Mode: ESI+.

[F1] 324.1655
84.045|14% <C4H6NO+>
87.044|17% <C4H7O2+>
88.076|7% <C4H10NO+>
88.112|13% <C5H14N+>
98.060|13% <C5H8NO+>
104.071|5% <C4H10NO2+>
112.076|5% <C6H10NO+>
116.071|10% <C5H10NO2+>
128.071|8% <C6H10NO2+ (loss of C7H16O6)>
130.087|62% <C6H12NO2+ (loss of C7H14O6)>
146.081|27% <C6H12NO3+ (loss of C7H14O5)>
190.108|7% <C8H16NO4+ (loss of C5H10O4)>
224.092|6% <C11H14NO4+ (loss of C2H12O4)>
242.102|5% <C11H16NO5+ (loss of C2H10O3)>
256.117|5% <C12H18NO5+ (loss of CH8O3)>
260.113|11% <C11H18NO6+ (loss of C2H8O2)>
274.128|12% <C12H20NO6+ (loss of CH6O2)>
292.139|100% <C12H22NO7+ (loss of CH4O)>
-> Composition C13H26NO8+; not identified further. (p = 1.00). Retention 72 s.

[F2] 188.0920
82.065|10% <C5H8N+ (loss of C3H6O4)>
83.049|31% <C5H7O+ (loss of C3H7NO3)>
84.045|100% <C4H6NO+ (loss of C4H8O3)>
85.029|17% <C4H5O2+ (loss of C4H9NO2)>
86.060|15% <C4H8NO+ (loss of C4H6O3)>
96.044|13% <C5H6NO+ (loss of C3H8O3)>
97.029|10% <C5H5O2+ (loss of C3H9NO2)>
99.044|62% <C5H7O2+ (loss of C3H7NO2)>
100.076|9% <C5H10NO+ (loss of C3H4O3)>
110.060|25% <C6H8NO+ (loss of C2H6O3)>
111.044|48% <C6H7O2+ (loss of C2H7NO2)>
114.055|17% <C5H8NO2+ (loss of C3H6O2)>
126.055|63% <C6H8NO2+ (loss of C2H6O2)>
128.071|92% <C6H10NO2+ (loss of C2H4O2)>
129.055|11% <C6H9O3+ (loss of C2H5NO)>
146.081|25% <C6H12NO3+ (loss of C2H2O)>
170.081|36% <C8H12NO3+ (loss of H2O)>
188.092|36% <precursor>
-> Composition C8H14NO4+; not identified further. May be an in-source fragment. (p = 1.00). Retention 69 s.

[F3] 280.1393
104.070|7% <C4H10NO2+ (loss of C7H12O5)>
110.060|9% <C6H8NO+ (loss of C5H14O6)>
124.076|6% <C7H10NO+ (loss of C4H12O6)>
126.055|7% <C6H8NO2+ (loss of C5H14O5)>
127.032|17%
128.071|12% <C6H10NO2+ (loss of C5H12O5)>
134.060|9% <C8H8NO+ (loss of C3H14O6)>
139.040|6% <C7H7O3+ (loss of C4H15NO4)>
144.066|8% <C6H10NO3+ (loss of C5H12O4)>
146.081|11% <C6H12NO3+ (loss of C5H10O4)>
152.071|10% <C8H10NO2+ (loss of C3H12O5)>
155.034|7%
170.081|14% <C8H12NO3+ (loss of C3H10O4)>
175.044|11%
191.057|19%
212.092|16% <C10H14NO4+ (loss of CH8O3)>
230.103|41% <C10H16NO5+ (loss of CH6O2)>
248.113|100% <C10H18NO6+ (loss of CH4O)>
-> Likely formula C11H21NO7 ([M+H]+, ion C11H22NO7+). (p = 0.96). Retention 55 s.

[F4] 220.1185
82.065|7% <C5H8N+ (loss of C4H10O5)>
83.049|22% <C5H7O+ (loss of C4H11NO4)>
84.045|14% <C4H6NO+ (loss of C5H12O4)>
85.029|41% <C4H5O2+ (loss of C5H13NO3)>
86.060|17% <C4H8NO+ (loss of C5H10O4)>
104.071|10% <C4H10NO2+ (loss of C5H8O3)>
110.060|18% <C6H8NO+ (loss of C3H10O4)>
111.044|68% <C6H7O2+ (loss of C3H11NO3)>
113.060|6% <C6H9O2+ (loss of C3H9NO3)>
126.055|22% <C6H8NO2+ (loss of C3H10O3)>
128.071|100% <C6H10NO2+ (loss of C3H8O3)>
129.055|18% <C6H9O3+ (loss of C3H9NO2)>
142.086|8% <C7H12NO2+ (loss of C2H6O3)>
146.081|12% <C6H12NO3+ (loss of C3H6O2)>
152.071|10% <C8H10NO2+ (loss of CH8O3)>
170.081|82% <C8H12NO3+ (loss of CH6O2)>
188.092|40% <C8H14NO4+ (loss of CH4O)>
202.107|6% <C9H16NO4+ (loss of H2O)>
-> Likely formula C9H17NO5 ([M+H]+, ion C9H18NO5+). (p = 0.99). Retention 57 s.

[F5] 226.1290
75.044|17% <C3H7O2+ (loss of C5H13NO4)>
81.034|12% <C5H5O+ (loss of C3H15NO5)>
85.029|100% <C4H5O2+ (loss of C4H15NO4)>
87.044|22% <C4H7O2+ (loss of C4H13NO4)>
88.022|6%
97.029|23% <C5H5O2+ (loss of C3H15NO4)>
99.044|52% <C5H7O2+ (loss of C3H13NO4)>
105.055|30% <C4H9O3+ (loss of C4H11NO3)>
109.029|23% <C6H5O2+ (loss of C2H15NO4)>
111.044|8% <C6H7O2+ (loss of C2H13NO4)>
113.060|12% <C6H9O2+ (loss of C2H11NO4)>
117.055|7% <C5H9O3+ (loss of C3H11NO3)>
127.039|84% <C6H7O3+ (loss of C2H13NO3)>
141.055|37% <C7H9O3+ (loss of CH11NO3)>
145.050|52% <C6H9O4+ (loss of C2H11NO2)>
159.065|87% <C7H11O4+ (loss of CH9NO2)>
177.076|53% <C7H13O5+ (loss of CH7NO)>
208.133|7%
-> Likely formula C8H16O6 ([M+NH4]+, ion C8H20NO6+). Likely class: Organooxygen compounds. (p = 1.00). Retention 58 s.

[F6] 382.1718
83.049|4% <C5H7O+>
84.045|12% <C4H6NO+>
96.044|10% <C5H6NO+>
97.029|6% <C5H5O2+>
98.060|12% <C5H8NO+>
111.044|6% <C6H7O2+>
126.055|56% <C6H8NO2+>
127.039|4% <C6H7O3+>
128.071|4%
138.055|100% <C7H8NO2+>
144.066|56% <C6H10NO3+>
168.066|39% <C8H10NO3+>
170.082|4% <C8H12NO3+>
186.076|59% <C8H12NO4+ (loss of C7H16O6)>
204.087|62% <C8H14NO5+ (loss of C7H14O5)>
270.097|5% <C12H16NO6+ (loss of C3H12O4)>
290.125|4%
332.134|5% <C14H22NO8+ (loss of CH6O2)>
-> Likely formula C15H27NO10 ([M+H]+, ion C15H28NO10+). (p = 0.99). Retention 62 s.

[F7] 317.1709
186.100|12%
197.092|9% <C9H13N2O3+ (loss of C5H12O3)>
199.108|4% <C9H15N2O3+ (loss of C5H10O3)>
200.116|1%
211.108|2% <C10H15N2O3+ (loss of C4H10O3)>
225.124|2% <C11H17N2O3+ (loss of C3H8O3)>
226.132|7% <C11H18N2O3+•>
227.139|2% <C11H19N2O3+ (loss of C3H6O3)>
238.095|1%
239.103|4% <C11H15N2O4+ (loss of C3H10O2)>
241.155|3% <C12H21N2O3+ (loss of C2H4O3)>
243.098|2% <C10H15N2O5+ (loss of C4H10O)>
252.111|4% <C12H16N2O4+•>
258.157|8%
259.129|2% <C11H19N2O5+ (loss of C3H6O)>
270.121|11% <C12H18N2O5+•>
302.147|4% <C13H22N2O6+•>
317.171|100% <precursor>
-> Likely formula C14H24N2O6 ([M+H]+, ion C14H25N2O6+). Likely class: Carboxylic acids and derivatives. (p = 1.00). Retention 85 s.

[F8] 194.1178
85.028|1% <C4H5O2+ (loss of C7H11N)>
91.054|1% <C7H7+ (loss of C4H9NO2)>
107.049|1% <C7H7O+ (loss of C4H9NO)>
120.081|1% <C8H10N+ (loss of C3H6O2)>
121.089|5% <C8H11N+•>
134.096|1% <C9H12N+ (loss of C2H4O2)>
135.044|12% <C8H7O2+ (loss of C3H9N)>
147.117|7%
148.112|5% <C10H14N+ (loss of CH2O2)>
152.071|1% <C8H10NO2+ (loss of C3H6)>
162.055|2%
162.092|3% <C10H12NO+ (loss of CH4O)>
166.087|4% <C9H12NO2+ (loss of C2H4)>
176.071|2%
176.107|8% <C11H14NO+ (loss of H2O)>
176.144|1%
177.102|1%
194.118|100% <precursor>
-> Composition C11H16NO2+; not identified further. (p = 1.00). Retention 118 s.

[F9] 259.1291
83.049|1% <C5H7O+ (loss of C6H12N2O4)>
101.060|6% <C5H9O2+ (loss of C6H10N2O3)>
111.044|6% <C6H7O2+ (loss of C5H12N2O3)>
129.055|7% <C6H9O3+ (loss of C5H10N2O2)>
147.065|7% <C6H11O4+ (loss of C5H8N2O)>
151.087|1% <C8H11N2O+ (loss of C3H8O4)>
170.081|1% <C8H12NO3+ (loss of C3H7NO2)>
184.084|12% <C8H12N2O3+•>
185.092|3% <C8H13N2O3+ (loss of C3H6O2)>
199.108|1% <C9H15N2O3+ (loss of C2H4O2)>
208.084|1%
211.108|1% <C10H15N2O3+ (loss of CH4O2)>
212.079|3% <C9H12N2O4+•>
213.087|7% <C9H13N2O4+ (loss of C2H6O)>
223.108|5% <C11H15N2O3+ (loss of 2 H2O)>
241.119|1% <C11H17N2O4+ (loss of H2O)>
244.106|24% <C10H16N2O5+•>
259.129|100% <precursor>
-> Composition C11H19N2O5+; not identified further. (p = 1.00). Retention 51 s.

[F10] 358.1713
75.044|100% <C3H7O2+>
83.049|18% <C5H7O+>
85.029|90% <C4H5O2+>
87.044|19% <C4H7O2+>
91.039|17% <C3H7O3+>
97.029|27% <C5H5O2+>
99.044|11% <C5H7O2+>
101.060|13% <C5H9O2+>
111.044|20% <C6H7O2+>
127.039|45% <C6H7O3+>
129.055|30% <C6H9O3+>
133.050|11% <C5H9O4+>
145.050|51% <C6H9O4+>
147.065|18% <C6H11O4+>
159.065|12% <C7H11O4+ (loss of C6H17NO6)>
163.060|38% <C6H11O5+ (loss of C7H17NO5)>
177.076|15% <C7H13O5+ (loss of C6H15NO5)>
358.171|68% <precursor>
-> Likely formula C13H24O10 ([M+NH4]+, ion C13H28NO10+). (p = 1.00). Retention 59 s.

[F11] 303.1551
151.087|1% <C8H11N2O+ (loss of C5H12O5)>
165.102|4% <C9H13N2O+ (loss of C4H10O5)>
183.113|4% <C9H15N2O2+ (loss of C4H8O4)>
186.100|11%
187.084|3%
197.092|3% <C9H13N2O3+ (loss of C4H10O3)>
199.108|2% <C9H15N2O3+ (loss of C4H8O3)>
200.116|8%
211.108|2% <C10H15N2O3+ (loss of C3H8O3)>
226.131|2%
239.102|1%
244.106|2%
244.142|10%
252.111|1%
259.129|28% <C11H19N2O5+ (loss of C2H4O)>
270.121|3% <C12H18N2O5+•>
288.132|4% <C12H20N2O6+•>
303.155|100% <precursor>
-> Composition C13H23N2O6+; not identified further. (p = 1.00). Retention 51 s.

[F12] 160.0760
82.065|2%
83.049|2% <C5H7O+ (loss of C5H3N)>
86.097|11%
90.948|5%
100.039|2%
100.076|3%
101.060|2%
113.964|13%
114.128|6%
115.054|3% <C9H7+ (loss of CH3NO)>
117.057|2%
118.065|6% <C8H8N+ (loss of C2H2O)>
131.974|8%
132.044|9% <C8H6NO+ (loss of C2H4)>
132.081|26% <C9H10N+ (loss of CO)>
142.066|6% <C10H8N+ (loss of H2O)>
142.086|4%
160.076|100% <precursor>
-> Composition C10H10NO+; not identified further. (p = 0.99). Retention 44 s.

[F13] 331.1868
186.100|9%
193.098|1%
197.092|1% <C9H13N2O3+ (loss of C6H14O3)>
199.107|1% <C9H15N2O3+ (loss of C6H12O3)>
224.116|4% <C11H16N2O3+•>
225.091|1%
225.124|9% <C11H17N2O3+ (loss of C4H10O3)>
252.111|20% <C12H16N2O4+•>
253.118|8% <C12H17N2O4+ (loss of C3H10O2)>
257.113|8% <C11H17N2O5+ (loss of C4H10O)>
258.121|1%
266.127|1%
267.134|1% <C13H19N2O4+ (loss of C2H8O2)>
284.137|19% <C13H20N2O5+•>
285.146|2% <C13H21N2O5+ (loss of C2H6O)>
301.140|1% <C13H21N2O6+ (loss of C2H6)>
316.163|7% <C14H24N2O6+•>
331.187|100% <precursor>
-> Likely formula C15H26N2O6 ([M+H]+, ion C15H27N2O6+). Likely class: Carboxylic acids and derivatives. (p = 0.80). Retention 41 s.
Structure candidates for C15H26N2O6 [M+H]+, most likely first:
  CN=C1CC(O)(CO)CC(NC(C(=O)OC)C(C)OC)=C1OC (in silico) (0.11)
  something else (0.89)

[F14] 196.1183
75.044|100% <C3H7O2+ (loss of C4H11NO3)>
83.049|7% <C5H7O+ (loss of C2H11NO4)>
85.029|23% <C4H5O2+ (loss of C3H13NO3)>
87.044|100% <C4H7O2+ (loss of C3H11NO3)>
89.060|3%
90.063|4%
97.029|9% <C5H5O2+ (loss of C2H13NO3)>
99.044|14% <C5H7O2+ (loss of C2H11NO3)>
101.060|8% <C5H9O2+ (loss of C2H9NO3)>
111.044|6% <C6H7O2+ (loss of CH11NO3)>
115.039|8% <C5H7O3+ (loss of C2H11NO2)>
129.055|25% <C6H9O3+ (loss of CH9NO2)>
136.076|3%
146.081|5%
147.065|22% <C6H11O4+ (loss of CH7NO)>
164.057|6%
164.092|4% <C6H14NO4+ (loss of CH4O)>
178.086|3%
-> Likely formula C7H14O5 ([M+NH4]+, ion C7H18NO5+). (p = 0.97). Retention 56 s.
Structure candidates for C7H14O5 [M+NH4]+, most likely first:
  2-(dimethoxymethyl)oxolane-3,4-diol, COC(OC)C1OCC(O)C1O (0.04)
  5-(hydroxymethyl)-2,4-dimethoxyoxolan-3-ol, COC1OC(CO)C(OC)C1O (0.03)
  2-(hydroxymethyl)-4,5-dimethoxyoxolan-3-ol, COC1OC(CO)C(O)C1OC (0.03)
  something else (0.90)

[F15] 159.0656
81.034|18% <C5H5O+ (loss of C2H6O3)>
85.029|41% <C4H5O2+ (loss of C3H6O2)>
88.969|10%
90.948|13%
97.029|21% <C5H5O2+ (loss of C2H6O2)>
97.065|16% <C6H9O+ (loss of CH2O3)>
99.044|42% <C5H7O2+ (loss of C2H4O2)>
113.060|17% <C6H9O2+ (loss of CH2O2)>
114.055|9%
117.055|17% <C5H9O3+ (loss of C2H2O)>
118.043|27%
125.961|11%
127.039|20% <C6H7O3+ (loss of CH4O)>
128.951|33%
135.946|22%
146.962|33%
153.956|16%
159.066|100% <precursor>
-> Composition C7H11O4+; not identified further. May be an in-source fragment. (p = 0.97). Retention 62 s.

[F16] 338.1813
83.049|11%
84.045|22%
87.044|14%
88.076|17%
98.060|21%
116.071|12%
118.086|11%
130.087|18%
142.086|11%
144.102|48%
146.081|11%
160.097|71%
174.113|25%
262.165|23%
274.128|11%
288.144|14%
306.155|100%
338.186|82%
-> Unknown. Retention 55 s.

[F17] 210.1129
83.049|5% <C5H7O+ (loss of C6H9NO2)>
85.029|9% <C4H5O2+ (loss of C7H11NO)>
85.065|3% <C5H9O+ (loss of C6H7NO2)>
87.044|20% <C4H7O2+ (loss of C7H9NO)>
99.044|7% <C5H7O2+ (loss of C6H9NO)>
101.060|2% <C5H9O2+ (loss of C6H7NO)>
111.044|4% <C6H7O2+ (loss of C5H9NO)>
113.060|2% <C6H9O2+ (loss of C5H7NO)>
115.075|2% <C6H11O2+ (loss of C5H5NO)>
129.055|6% <C6H9O3+ (loss of C5H7N)>
136.076|27% <C8H10NO+ (loss of C3H6O2)>
143.034|3%
143.070|4% <C7H11O3+ (loss of C4H5N)>
151.099|9% <C9H13NO+•>
161.081|5%
178.086|18% <C10H12NO2+ (loss of CH4O)>
179.095|2%
210.113|100% <precursor>
-> Composition C11H16NO3+; not identified further. (p = 0.99). Retention 75 s.

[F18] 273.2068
83.049|14% <C5H7O+ (loss of C10H22O3)>
84.081|5%
86.097|6%
88.022|5%
97.005|5%
97.065|9% <C6H9O+ (loss of C9H20O3)>
99.044|6% <C5H7O2+ (loss of C10H22O2)>
101.060|13% <C5H9O2+ (loss of C10H20O2)>
111.044|87% <C6H7O2+ (loss of C9H22O2)>
115.076|60% <C6H11O2+ (loss of C9H18O2)>
129.055|42% <C6H9O3+ (loss of C9H20O)>
141.065|5%
143.070|66% <C7H11O3+ (loss of C8H18O)>
147.065|8% <C6H11O4+ (loss of C9H18)>
161.081|100% <C7H13O4+ (loss of C8H16)>
174.076|8%
199.107|6%
241.118|4%
-> Likely formula C15H28O4 ([M+H]+, ion C15H29O4+). Likely class: Fatty Acyls. (p = 0.97). Retention 38 s.

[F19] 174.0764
82.029|3%
86.060|6% <C4H8NO+ (loss of C3H4O3)>
88.076|4%
96.044|11% <C5H6NO+ (loss of C2H6O3)>
100.039|40% <C4H6NO2+ (loss of C3H6O2)>
114.055|14% <C5H8NO2+ (loss of C2H4O2)>
118.050|3%
128.071|26% <C6H10NO2+ (loss of CH2O2)>
132.066|100% <C5H10NO3+ (loss of C2H2O)>
142.050|33% <C6H8NO3+ (loss of CH4O)>
156.066|11% <C7H10NO3+ (loss of H2O)>
174.077|12% <precursor>
-> Likely formula C7H11NO4 ([M+H]+, ion C7H12NO4+). (p = 0.98). Retention 86 s.

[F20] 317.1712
137.071|1% <C7H9N2O+ (loss of C7H16O5)>
186.100|9%
187.084|2%
198.100|3% <C9H14N2O3+•>
199.108|6% <C9H15N2O3+ (loss of C5H10O3)>
212.116|1%
224.092|1% <C11H14NO4+ (loss of C3H11NO2)>
224.116|2%
225.124|4% <C11H17N2O3+ (loss of C3H8O3)>
227.103|2% <C10H15N2O4+ (loss of C4H10O2)>
252.111|7% <C12H16N2O4+•>
253.118|3% <C12H17N2O4+ (loss of C2H8O2)>
257.113|2% <C11H17N2O5+ (loss of C3H8O)>
258.121|12% <C11H18N2O5+•>
273.145|18% <C12H21N2O5+ (loss of C2H4O)>
284.137|7% <C13H20N2O5+•>
302.147|7% <C13H22N2O6+•>
317.171|100% <precursor>
-> Likely formula C14H24N2O6 ([M+H]+, ion C14H25N2O6+). Likely class: Carboxylic acids and derivatives. (p = 0.99). Retention 60 s.

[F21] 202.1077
75.044|31% <C3H7O2+ (loss of C6H9NO2)>
83.049|20% <C5H7O+ (loss of C4H9NO3)>
84.045|100% <C4H6NO+ (loss of C5H10O3)>
98.060|45% <C5H8NO+ (loss of C4H8O3)>
99.044|41% <C5H7O2+ (loss of C4H9NO2)>
100.076|13% <C5H10NO+ (loss of C4H6O3)>
110.060|26% <C6H8NO+ (loss of C3H8O3)>
111.044|28% <C6H7O2+ (loss of C3H9NO2)>
124.076|18% <C7H10NO+ (loss of C2H6O3)>
125.060|22% <C7H9O2+ (loss of C2H7NO2)>
126.055|62% <C6H8NO2+ (loss of C3H8O2)>
128.071|19% <C6H10NO2+ (loss of C3H6O2)>
140.071|41% <C7H10NO2+ (loss of C2H6O2)>
142.086|52% <C7H12NO2+ (loss of C2H4O2)>
143.070|14% <C7H11O3+ (loss of C2H5NO)>
170.082|16% <C8H12NO3+ (loss of CH4O)>
184.097|14% <C9H14NO3+ (loss of H2O)>
202.107|42% <precursor>
-> Composition C9H16NO4+; not identified further. (p = 1.00). Retention 104 s.

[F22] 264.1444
83.049|39% <C5H7O+ (loss of C6H15NO5)>
84.045|15% <C4H6NO+ (loss of C7H16O5)>
85.029|49% <C4H5O2+ (loss of C7H17NO4)>
86.060|27% <C4H8NO+ (loss of C7H14O5)>
97.028|16% <C5H5O2+ (loss of C6H17NO4)>
104.071|100% <C4H10NO2+ (loss of C7H12O4)>
111.044|87% <C6H7O2+ (loss of C5H15NO4)>
126.055|19% <C6H8NO2+ (loss of C5H14O4)>
128.071|41% <C6H10NO2+ (loss of C5H12O4)>
129.055|72% <C6H9O3+ (loss of C5H13NO3)>
130.086|18% <C6H12NO2+ (loss of C5H10O4)>
140.071|16% <C7H10NO2+ (loss of C4H12O4)>
146.081|24% <C6H12NO3+ (loss of C5H10O3)>
196.097|27% <C10H14NO3+ (loss of CH8O3)>
197.081|16% <C10H13O4+ (loss of CH9NO2)>
214.108|37% <C10H16NO4+ (loss of CH6O2)>
232.118|89% <C10H18NO5+ (loss of CH4O)>
246.112|15%
-> Composition C11H22NO6+; not identified further. (p = 0.91). Retention 65 s.

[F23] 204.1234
84.045|3%
85.029|8% <C4H5O2+ (loss of C5H13NO2)>
86.097|3%
99.044|3%
102.055|6% <C4H8NO2+ (loss of C5H10O2)>
112.112|30% <C7H14N+ (loss of C2H4O4)>
115.076|3%
126.055|5% <C6H8NO2+ (loss of C3H10O2)>
130.050|20% <C5H8NO3+ (loss of C4H10O)>
130.123|2%
138.055|5% <C7H8NO2+ (loss of C2H10O2)>
144.066|4% <C6H10NO3+ (loss of C3H8O)>
145.050|5% <C6H9O4+ (loss of C3H9N)>
148.062|3%
158.118|100% <C8H16NO2+ (loss of CH2O2)>
162.076|2%
204.123|8% <precursor>
-> Composition C9H18NO4+; not identified further. (p = 1.00). Retention 69 s.

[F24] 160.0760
86.060|1%
90.948|1%
100.040|1%
100.076|1%
101.060|1%
113.964|2%
115.054|3% <C9H7+ (loss of CH3NO)>
117.057|2%
118.065|6% <C8H8N+ (loss of C2H2O)>
128.071|1%
131.974|1%
132.045|10% <C8H6NO+ (loss of C2H4)>
132.081|23% <C9H10N+ (loss of CO)>
140.050|1%
142.065|7% <C10H8N+ (loss of H2O)>
160.076|100% <precursor>
-> Composition C10H10NO+; not identified further. (p = 1.00). Retention 111 s.

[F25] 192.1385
83.049|2%
88.076|2%
91.054|3%
98.060|4% <C5H8NO+ (loss of C7H10)>
100.076|8% <C5H10NO+ (loss of C7H8)>
102.055|4%
118.086|3%
119.049|100% <C8H7O+ (loss of C4H11N)>
123.965|6%
142.086|3%
146.060|3%
160.097|14%
164.107|2%
173.959|5%
174.953|4%
192.138|88% <precursor>
-> Composition C12H18NO+; not identified further. Likely class: Benzene and substituted derivatives. (p = 1.00). Retention 49 s.

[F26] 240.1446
81.034|5% <C5H5O+ (loss of C4H17NO5)>
85.029|5% <C4H5O2+ (loss of C5H17NO4)>
87.044|6% <C4H7O2+ (loss of C5H15NO4)>
89.060|43% <C4H9O2+ (loss of C5H13NO4)>
95.049|6% <C6H7O+ (loss of C3H15NO5)>
105.071|6% <C8H9+ (loss of CH13NO6)>
127.039|7% <C6H7O3+ (loss of C3H15NO3)>
133.086|32% <C6H13O3+ (loss of C3H9NO3)>
155.034|11%
163.075|5%
166.049|6%
180.100|6%
181.821|6%
191.089|6%
195.123|100% <C8H19O5+ (loss of CH3NO)>
217.039|10%
222.077|6%
222.152|5%
-> Composition C9H22NO6+; not identified further. (p = 0.96). Retention 48 s.

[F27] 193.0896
75.044|24% <C3H7O2+ (loss of C5H10OS)>
87.044|3%
89.023|26% <C3H5O3+ (loss of C5H12S)>
99.044|9% <C5H7O2+ (loss of C3H10OS)>
103.039|16% <C4H7O3+ (loss of C4H10S)>
113.060|3%
121.050|3%
131.070|100% <C6H11O3+ (loss of C2H6S)>
135.047|2%
161.101|3%
174.953|6%
193.088|8% <precursor>
-> Likely formula C8H17O3S ([M]+, ion C8H17O3S+). (p = 0.73). Retention 52 s.
Structure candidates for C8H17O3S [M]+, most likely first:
  COC(=O)C(O)CCC[S+](C)C (in silico) (0.12)
  COC(=O)C(CC[S+](C)C)OC (in silico) (0.03)
  something else (0.85)

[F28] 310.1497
84.045|22% <C4H6NO+>
85.029|6% <C4H5O2+>
87.044|9% <C4H7O2+>
98.060|8% <C5H8NO+>
102.055|7% <C4H8NO2+>
104.071|7% <C4H10NO2+>
116.071|37% <C5H10NO2+ (loss of C7H14O6)>
128.071|9% <C6H10NO2+ (loss of C6H14O6)>
130.086|17% <C6H12NO2+ (loss of C6H12O6)>
146.081|47% <C6H12NO3+ (loss of C6H12O5)>
165.055|17% <C9H9O3+ (loss of C3H15NO5)>
242.102|7% <C11H16NO5+ (loss of CH8O3)>
243.087|8% <C11H15O6+ (loss of CH9NO2)>
246.098|7% <C10H16NO6+ (loss of C2H8O2)>
260.113|26% <C11H18NO6+ (loss of CH6O2)>
278.123|100% <C11H20NO7+ (loss of CH4O)>
292.139|9% <C12H22NO7+ (loss of H2O)>
310.150|51% <precursor>
-> Composition C12H24NO8+; not identified further. Likely class: Organooxygen compounds. (p = 1.00). Retention 51 s.

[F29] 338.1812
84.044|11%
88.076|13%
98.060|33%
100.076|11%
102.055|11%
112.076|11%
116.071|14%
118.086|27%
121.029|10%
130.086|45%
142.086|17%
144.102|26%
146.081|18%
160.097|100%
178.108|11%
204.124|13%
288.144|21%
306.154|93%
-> No annotation. Retention 69 s.

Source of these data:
Source given for the study: environmental samples
Acquired on: Q Exactive
Extract: solid-phase extraction (PPL)
Setting: coral reef, Moorea
Material: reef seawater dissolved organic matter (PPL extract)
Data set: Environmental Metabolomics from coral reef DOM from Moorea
